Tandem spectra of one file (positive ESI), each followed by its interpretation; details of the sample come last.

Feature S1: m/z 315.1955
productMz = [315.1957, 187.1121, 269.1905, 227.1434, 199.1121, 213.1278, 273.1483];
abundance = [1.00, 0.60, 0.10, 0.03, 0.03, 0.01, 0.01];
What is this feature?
C20H26O3, seen as [M+H]+. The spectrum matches 1,4a-dimethyl-9-oxo-7-propan-2-yl-3,4,10,10a-tetrahydro-2H-phenanthrene-1-carboxylic acid, CC(C)c1ccc2c(c1)C(=O)CC1C(C)(C(=O)O)CCCC21C (MSI level 2). Regioisomers cannot be ruled out by MS2. It comes off at 9.6 min.
Peak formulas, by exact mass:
- m/z 187.1121 C13H15O+
- m/z 199.1121 C14H15O+
- m/z 213.1278 C15H17O+
- m/z 227.1434 C16H19O+
- m/z 269.1905 C19H25O+
- m/z 273.1483 C17H21O3+
- m/z 315.1957 C20H27O3+ precursor

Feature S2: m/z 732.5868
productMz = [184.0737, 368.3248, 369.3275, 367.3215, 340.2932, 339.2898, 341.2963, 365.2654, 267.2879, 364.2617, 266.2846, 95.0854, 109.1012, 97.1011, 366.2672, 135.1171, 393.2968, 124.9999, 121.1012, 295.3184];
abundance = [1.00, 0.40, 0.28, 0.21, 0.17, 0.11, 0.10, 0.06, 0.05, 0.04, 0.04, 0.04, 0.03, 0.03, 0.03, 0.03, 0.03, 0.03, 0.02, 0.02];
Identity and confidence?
Lipid: PC O-33:1 (C41H82NO7P, [M+H]+). It comes off at 60.5 min.
Peak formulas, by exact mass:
- m/z 184.0737 C5H15NO4P+
- m/z 266.2846 C18H36N+
- m/z 339.2898 C21H39O3+
- m/z 364.2617 C18H39NO4P+
- m/z 367.3215 C23H43O3+

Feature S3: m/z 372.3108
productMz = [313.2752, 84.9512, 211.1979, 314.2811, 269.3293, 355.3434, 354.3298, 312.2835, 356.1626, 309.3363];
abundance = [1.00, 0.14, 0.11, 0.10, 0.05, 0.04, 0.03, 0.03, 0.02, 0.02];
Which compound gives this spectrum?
Composition C21H42NO4+; not identified further. (p = 0.91). It comes off at 13.7 min.
Peak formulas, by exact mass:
- m/z 313.2752 C19H37O3+

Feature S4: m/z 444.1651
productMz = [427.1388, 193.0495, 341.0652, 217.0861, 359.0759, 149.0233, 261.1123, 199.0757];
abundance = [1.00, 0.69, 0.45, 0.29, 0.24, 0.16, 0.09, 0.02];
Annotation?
Likely formula C23H22O8 ([M+NH4]+, ion C23H26NO8+). (p = 0.99). It comes off at 9.4 min.
Structure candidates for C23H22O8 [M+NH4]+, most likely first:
- O=C1OCCCCCOC(=O)c2ccc(cc2)C(=O)OCCOC(=O)c2ccc1cc2 (in silico) (0.10)
- CC1(C)COC(=O)c2ccc(cc2)C(=O)OCCOC(=O)c2ccc(cc2)C(=O)OC1 (in silico) (0.07)
- something else (0.83)
Peak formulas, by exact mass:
- m/z 149.0233 C8H5O3+
- m/z 193.0495 C10H9O4+
- m/z 217.0861 C13H13O3+
- m/z 261.1123 C15H17O4+
- m/z 341.0652 C18H13O7+
- m/z 359.0759 C18H15O8+
- m/z 427.1388 C23H23O8+

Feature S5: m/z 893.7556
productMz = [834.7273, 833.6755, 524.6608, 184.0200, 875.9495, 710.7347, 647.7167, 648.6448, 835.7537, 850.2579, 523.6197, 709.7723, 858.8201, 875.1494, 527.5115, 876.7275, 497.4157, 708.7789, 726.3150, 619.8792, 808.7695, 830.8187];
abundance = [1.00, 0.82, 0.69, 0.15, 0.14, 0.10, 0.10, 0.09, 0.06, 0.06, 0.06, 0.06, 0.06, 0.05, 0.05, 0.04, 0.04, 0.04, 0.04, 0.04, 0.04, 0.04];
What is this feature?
Composition C53H101N2O8+; not identified further. Another ion of the same compound would help confirm this. (p = 0.94). It comes off at 67.0 min.
Peak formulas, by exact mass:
- m/z 647.7167 C44H91N2+
- m/z 833.6755 C50H91NO8+•
- m/z 834.7273 C52H98O7+•
- m/z 835.7537 C51H99N2O6+
- m/z 876.7275 C53H98NO8+

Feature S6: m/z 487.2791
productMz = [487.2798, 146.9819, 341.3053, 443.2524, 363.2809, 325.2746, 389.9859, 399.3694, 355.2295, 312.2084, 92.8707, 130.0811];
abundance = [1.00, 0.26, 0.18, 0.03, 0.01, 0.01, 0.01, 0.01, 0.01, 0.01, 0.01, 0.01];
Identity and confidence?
Likely formula C23H45O7P ([M+Na]+, ion C23H45NaO7P+). (p = 0.90). It comes off at 23.8 min.
Structure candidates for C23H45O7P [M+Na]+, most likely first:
- CCCCCCCCCCCCCCCCCC(=O)OCC(O)COP1(=O)OCCO1 (in silico) (0.19)
- something else (0.81)
Peak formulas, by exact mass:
- m/z 146.9819 C2H5NaO4P+
- m/z 341.3053 C21H41O3+
- m/z 443.2524 C21H41NaO6P+
- m/z 487.2798 C23H45NaO7P+ precursor

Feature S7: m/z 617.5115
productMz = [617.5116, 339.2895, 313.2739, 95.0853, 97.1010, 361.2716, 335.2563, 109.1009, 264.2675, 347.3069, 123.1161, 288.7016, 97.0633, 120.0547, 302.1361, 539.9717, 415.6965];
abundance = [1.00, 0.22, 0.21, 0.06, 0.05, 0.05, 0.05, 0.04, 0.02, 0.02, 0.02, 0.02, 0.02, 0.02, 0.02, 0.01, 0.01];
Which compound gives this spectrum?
Ion formula probably C37H70NaO5+. It comes off at 61.5 min.
Peak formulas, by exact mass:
- m/z 95.0853 C7H11+
- m/z 97.0633 C4H10NaO+
- m/z 97.1010 C7H13+
- m/z 109.1009 C8H13+
- m/z 123.1161 C9H15+
- m/z 313.2739 C19H37O3+
- m/z 335.2563 C19H36NaO3+
- m/z 339.2895 C21H39O3+
- m/z 361.2716 C21H38NaO3+
- m/z 617.5116 C37H70NaO5+ precursor

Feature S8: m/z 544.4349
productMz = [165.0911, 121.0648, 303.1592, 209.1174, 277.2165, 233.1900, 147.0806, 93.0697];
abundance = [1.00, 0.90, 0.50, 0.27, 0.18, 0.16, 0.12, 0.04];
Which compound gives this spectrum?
Composition C34H58NO4+; not identified further. (p = 0.98). It comes off at 46.2 min.
Peak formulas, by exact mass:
- m/z 121.0648 C8H9O+
- m/z 147.0806 C10H11O+
- m/z 165.0911 C10H13O2+
- m/z 209.1174 C12H17O3+
- m/z 233.1900 C16H25O+
- m/z 277.2165 C18H29O2+
- m/z 303.1592 C18H23O4+

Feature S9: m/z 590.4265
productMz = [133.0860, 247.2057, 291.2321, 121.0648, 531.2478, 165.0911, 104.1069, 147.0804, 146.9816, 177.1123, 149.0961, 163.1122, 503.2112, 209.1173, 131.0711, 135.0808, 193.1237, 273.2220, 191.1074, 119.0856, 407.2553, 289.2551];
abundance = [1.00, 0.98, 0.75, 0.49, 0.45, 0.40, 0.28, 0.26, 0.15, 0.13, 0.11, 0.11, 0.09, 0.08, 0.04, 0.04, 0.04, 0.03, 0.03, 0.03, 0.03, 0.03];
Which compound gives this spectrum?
Composition C31H60NO9+; not identified further. Class: Phenol ethers. (p = 0.98). It comes off at 15.9 min.
Peak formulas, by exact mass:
- m/z 121.0648 C8H9O+
- m/z 147.0804 C10H11O+
- m/z 149.0961 C10H13O+
- m/z 163.1122 C11H15O+
- m/z 165.0911 C10H13O2+
- m/z 209.1173 C12H17O3+
- m/z 247.2057 C17H27O+
- m/z 291.2321 C19H31O2+

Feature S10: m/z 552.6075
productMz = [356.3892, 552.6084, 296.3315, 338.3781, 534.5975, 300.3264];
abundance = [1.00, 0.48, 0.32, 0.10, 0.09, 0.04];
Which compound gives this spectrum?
Composition C37H78NO+; not identified further. (p = 1.00). It comes off at 73.3 min.
Peak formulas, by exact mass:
- m/z 296.3315 C20H42N+
- m/z 338.3781 C23H48N+
- m/z 356.3892 C23H50NO+
- m/z 534.5975 C37H76N+
- m/z 552.6084 C37H78NO+ precursor

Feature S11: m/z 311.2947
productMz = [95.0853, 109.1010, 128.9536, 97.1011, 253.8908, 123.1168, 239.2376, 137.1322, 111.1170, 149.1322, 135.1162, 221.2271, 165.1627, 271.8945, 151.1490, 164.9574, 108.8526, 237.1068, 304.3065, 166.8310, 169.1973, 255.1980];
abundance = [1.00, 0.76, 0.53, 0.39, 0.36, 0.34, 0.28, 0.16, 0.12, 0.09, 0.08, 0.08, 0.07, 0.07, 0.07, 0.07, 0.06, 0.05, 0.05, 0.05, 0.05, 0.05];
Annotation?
Composition C20H39O2+; not identified further. (p = 0.91). It comes off at 32.2 min.
Peak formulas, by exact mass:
- m/z 95.0853 C7H11+
- m/z 97.1011 C7H13+
- m/z 109.1010 C8H13+
- m/z 111.1170 C8H15+
- m/z 123.1168 C9H15+
- m/z 135.1162 C10H15+
- m/z 137.1322 C10H17+
- m/z 149.1322 C11H17+
- m/z 151.1490 C11H19+
- m/z 221.2271 C16H29+
- m/z 239.2376 C16H31O+

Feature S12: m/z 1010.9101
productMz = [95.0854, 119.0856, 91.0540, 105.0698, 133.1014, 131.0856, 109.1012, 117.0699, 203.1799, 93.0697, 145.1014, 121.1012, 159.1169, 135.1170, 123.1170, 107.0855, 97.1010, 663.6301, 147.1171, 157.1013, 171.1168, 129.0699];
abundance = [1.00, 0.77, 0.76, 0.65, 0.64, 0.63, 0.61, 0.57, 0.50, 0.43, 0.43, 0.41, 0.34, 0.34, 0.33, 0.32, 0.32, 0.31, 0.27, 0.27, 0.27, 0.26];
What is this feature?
Ion formula probably C65H120NO6+. It comes off at 73.1 min.
Peak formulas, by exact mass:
- m/z 91.0540 C7H7+
- m/z 93.0697 C7H9+
- m/z 95.0854 C7H11+
- m/z 97.1010 C7H13+
- m/z 105.0698 C8H9+
- m/z 107.0855 C8H11+
- m/z 109.1012 C8H13+
- m/z 117.0699 C9H9+
- m/z 119.0856 C9H11+
- m/z 121.1012 C9H13+
- m/z 123.1170 C9H15+
- m/z 129.0699 C10H9+
- m/z 131.0856 C10H11+
- m/z 133.1014 C10H13+
- m/z 135.1170 C10H15+
- m/z 145.1014 C11H13+
- m/z 147.1171 C11H15+
- m/z 157.1013 C12H13+
- m/z 159.1169 C12H15+
- m/z 171.1168 C13H15+
- m/z 203.1799 C15H23+
- m/z 663.6301 C43H83O4+

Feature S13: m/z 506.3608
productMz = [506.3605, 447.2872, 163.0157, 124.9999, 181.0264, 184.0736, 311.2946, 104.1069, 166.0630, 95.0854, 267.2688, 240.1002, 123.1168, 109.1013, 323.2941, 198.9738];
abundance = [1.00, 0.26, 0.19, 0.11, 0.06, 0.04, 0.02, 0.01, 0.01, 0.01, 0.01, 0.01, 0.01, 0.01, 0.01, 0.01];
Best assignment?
[M+H]+ of LPC O-18:2, C26H52NO6P; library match, given at the level the spectrum supports. The chain is known only by its carbons and double bonds. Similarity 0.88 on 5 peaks. It comes off at 23.8 min.
Peak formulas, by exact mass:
- m/z 124.9999 C2H6O4P+
- m/z 163.0157 C5H8O4P+
- m/z 181.0264 C5H10O5P+
- m/z 184.0736 C5H15NO4P+
- m/z 447.2872 C23H44O6P+
- m/z 506.3605 C26H53NO6P+ precursor

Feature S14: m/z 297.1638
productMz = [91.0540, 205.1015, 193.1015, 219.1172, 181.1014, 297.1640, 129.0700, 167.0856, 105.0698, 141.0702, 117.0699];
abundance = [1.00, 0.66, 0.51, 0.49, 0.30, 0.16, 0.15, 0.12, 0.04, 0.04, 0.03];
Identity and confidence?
Composition C23H21+; not identified further. (p = 0.94). It comes off at 14.7 min.
Peak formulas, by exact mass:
- m/z 91.0540 C7H7+
- m/z 129.0700 C10H9+
- m/z 167.0856 C13H11+
- m/z 181.1014 C14H13+
- m/z 193.1015 C15H13+
- m/z 205.1015 C16H13+
- m/z 219.1172 C17H15+
- m/z 297.1640 C23H21+ precursor

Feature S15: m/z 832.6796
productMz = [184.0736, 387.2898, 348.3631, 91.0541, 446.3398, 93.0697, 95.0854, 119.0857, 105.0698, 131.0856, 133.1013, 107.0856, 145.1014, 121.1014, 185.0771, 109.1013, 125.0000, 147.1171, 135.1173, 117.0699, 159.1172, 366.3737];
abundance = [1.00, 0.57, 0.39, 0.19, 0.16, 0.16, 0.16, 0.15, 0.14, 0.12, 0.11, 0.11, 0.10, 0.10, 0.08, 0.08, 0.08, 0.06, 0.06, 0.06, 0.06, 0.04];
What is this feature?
Fragments are those of a phosphatidylcholine. Mass fits PC 39:0, C47H94NO8P, as [M+H]+. It comes off at 61.5 min.
Peak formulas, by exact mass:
- m/z 91.0541 C7H7+
- m/z 93.0697 C7H9+
- m/z 95.0854 C7H11+
- m/z 105.0698 C8H9+
- m/z 107.0856 C8H11+
- m/z 109.1013 C8H13+
- m/z 117.0699 C9H9+
- m/z 119.0857 C9H11+
- m/z 121.1014 C9H13+
- m/z 125.0000 C2H6O4P+
- m/z 131.0856 C10H11+
- m/z 133.1013 C10H13+
- m/z 135.1173 C10H15+
- m/z 145.1014 C11H13+
- m/z 147.1171 C11H15+
- m/z 159.1172 C12H15+
- m/z 184.0736 C5H15NO4P+
- m/z 348.3631 C24H46N+
- m/z 387.2898 C25H39O3+
- m/z 446.3398 C24H49NO4P+

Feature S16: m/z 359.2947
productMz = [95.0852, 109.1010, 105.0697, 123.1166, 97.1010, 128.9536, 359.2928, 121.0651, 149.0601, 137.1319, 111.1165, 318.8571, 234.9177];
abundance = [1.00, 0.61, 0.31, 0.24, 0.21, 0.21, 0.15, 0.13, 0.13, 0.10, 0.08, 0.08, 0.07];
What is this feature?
Composition C24H39O2+; not identified further. (p = 0.99). It comes off at 34.8 min.
Peak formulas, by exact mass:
- m/z 95.0852 C7H11+
- m/z 97.1010 C7H13+
- m/z 105.0697 C8H9+
- m/z 109.1010 C8H13+
- m/z 111.1165 C8H15+
- m/z 121.0651 C8H9O+
- m/z 123.1166 C9H15+
- m/z 137.1319 C10H17+
- m/z 149.0601 C9H9O2+
- m/z 359.2928 C24H39O2+ precursor

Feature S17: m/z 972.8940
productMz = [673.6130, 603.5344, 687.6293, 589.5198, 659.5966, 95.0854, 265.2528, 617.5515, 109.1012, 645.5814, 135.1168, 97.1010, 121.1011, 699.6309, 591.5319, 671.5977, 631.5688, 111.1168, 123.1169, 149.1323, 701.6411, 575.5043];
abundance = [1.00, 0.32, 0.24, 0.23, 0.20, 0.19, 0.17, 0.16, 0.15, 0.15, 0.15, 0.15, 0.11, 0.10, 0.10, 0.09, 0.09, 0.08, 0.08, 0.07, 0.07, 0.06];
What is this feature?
Level 3: TG 59:3 | C62H114O6 | [M+NH4]+. Sum composition; the individual chains are not resolved. It comes off at 72.8 min.
Peak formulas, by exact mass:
- m/z 95.0854 C7H11+
- m/z 97.1010 C7H13+
- m/z 109.1012 C8H13+
- m/z 111.1168 C8H15+
- m/z 121.1011 C9H13+
- m/z 123.1169 C9H15+
- m/z 135.1168 C10H15+
- m/z 149.1323 C11H17+
- m/z 265.2528 C18H33O+
- m/z 575.5043 C37H67O4+
- m/z 589.5198 C38H69O4+
- m/z 603.5344 C39H71O4+
- m/z 617.5515 C40H73O4+
- m/z 631.5688 C41H75O4+
- m/z 645.5814 C42H77O4+
- m/z 659.5966 C43H79O4+
- m/z 671.5977 C44H79O4+
- m/z 673.6130 C44H81O4+
- m/z 687.6293 C45H83O4+
- m/z 699.6309 C46H83O4+

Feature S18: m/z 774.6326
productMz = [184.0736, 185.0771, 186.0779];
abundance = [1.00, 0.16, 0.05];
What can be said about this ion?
Lipid: PC O-36:1 (C44H88NO7P, [M+H]+). It comes off at 60.9 min.
Peak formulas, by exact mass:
- m/z 184.0736 C5H15NO4P+

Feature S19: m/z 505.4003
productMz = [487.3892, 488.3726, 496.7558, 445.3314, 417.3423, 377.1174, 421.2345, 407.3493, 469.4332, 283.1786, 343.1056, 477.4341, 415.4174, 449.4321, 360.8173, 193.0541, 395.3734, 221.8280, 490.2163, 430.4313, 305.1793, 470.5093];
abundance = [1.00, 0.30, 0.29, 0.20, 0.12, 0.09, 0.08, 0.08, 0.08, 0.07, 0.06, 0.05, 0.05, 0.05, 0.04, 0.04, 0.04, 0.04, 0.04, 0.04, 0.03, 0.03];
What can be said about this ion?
Composition C30H53N2O4+; not identified further. (p = 0.93). It comes off at 43.7 min.
Peak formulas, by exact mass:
- m/z 445.3314 C28H45O4+
- m/z 487.3892 C30H51N2O3+
- m/z 488.3726 C30H50NO4+

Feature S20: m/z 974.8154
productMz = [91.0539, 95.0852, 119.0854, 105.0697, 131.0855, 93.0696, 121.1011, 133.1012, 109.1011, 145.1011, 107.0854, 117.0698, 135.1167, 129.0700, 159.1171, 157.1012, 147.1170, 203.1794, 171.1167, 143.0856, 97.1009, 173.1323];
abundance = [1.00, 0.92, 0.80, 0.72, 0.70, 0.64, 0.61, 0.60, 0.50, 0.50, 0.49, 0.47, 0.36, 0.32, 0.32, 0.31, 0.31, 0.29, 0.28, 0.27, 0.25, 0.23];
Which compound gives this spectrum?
Ion formula probably C63H108NO6+. It comes off at 70.3 min.
Peak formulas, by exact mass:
- m/z 91.0539 C7H7+
- m/z 93.0696 C7H9+
- m/z 95.0852 C7H11+
- m/z 97.1009 C7H13+
- m/z 105.0697 C8H9+
- m/z 107.0854 C8H11+
- m/z 109.1011 C8H13+
- m/z 117.0698 C9H9+
- m/z 119.0854 C9H11+
- m/z 121.1011 C9H13+
- m/z 129.0700 C10H9+
- m/z 131.0855 C10H11+
- m/z 133.1012 C10H13+
- m/z 135.1167 C10H15+
- m/z 143.0856 C11H11+
- m/z 145.1011 C11H13+
- m/z 147.1170 C11H15+
- m/z 157.1012 C12H13+
- m/z 159.1171 C12H15+
- m/z 171.1167 C13H15+
- m/z 173.1323 C13H17+
- m/z 203.1794 C15H23+

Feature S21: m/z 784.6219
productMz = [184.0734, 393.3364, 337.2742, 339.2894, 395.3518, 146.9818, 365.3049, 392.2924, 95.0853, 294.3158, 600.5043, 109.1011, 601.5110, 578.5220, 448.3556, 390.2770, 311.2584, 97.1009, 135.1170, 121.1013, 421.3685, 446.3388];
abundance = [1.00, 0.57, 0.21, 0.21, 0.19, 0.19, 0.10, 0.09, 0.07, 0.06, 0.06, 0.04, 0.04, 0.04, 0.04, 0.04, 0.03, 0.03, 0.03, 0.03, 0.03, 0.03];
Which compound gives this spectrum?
Composition C45H87NO7P+; not identified further. (p = 0.97). It comes off at 64.2 min.
Peak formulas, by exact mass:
- m/z 95.0853 C7H11+
- m/z 109.1011 C8H13+
- m/z 184.0734 C5H15NO4P+
- m/z 294.3158 C20H40N+
- m/z 337.2742 C21H37O3+
- m/z 339.2894 C21H39O3+
- m/z 365.3049 C23H41O3+
- m/z 392.2924 C20H43NO4P+
- m/z 393.3364 C25H45O3+
- m/z 395.3518 C25H47O3+

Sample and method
Source: Homo sapiens
MS platform: LTQ Orbitrap Velos
Preparation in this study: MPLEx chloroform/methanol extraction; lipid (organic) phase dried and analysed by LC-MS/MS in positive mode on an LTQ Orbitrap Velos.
Treatment: MERS-CoV delta16 mutant infection
Time: 0 hours
Material: Calu-3 2B4 cells
Method: lipidomics, positive mode
Data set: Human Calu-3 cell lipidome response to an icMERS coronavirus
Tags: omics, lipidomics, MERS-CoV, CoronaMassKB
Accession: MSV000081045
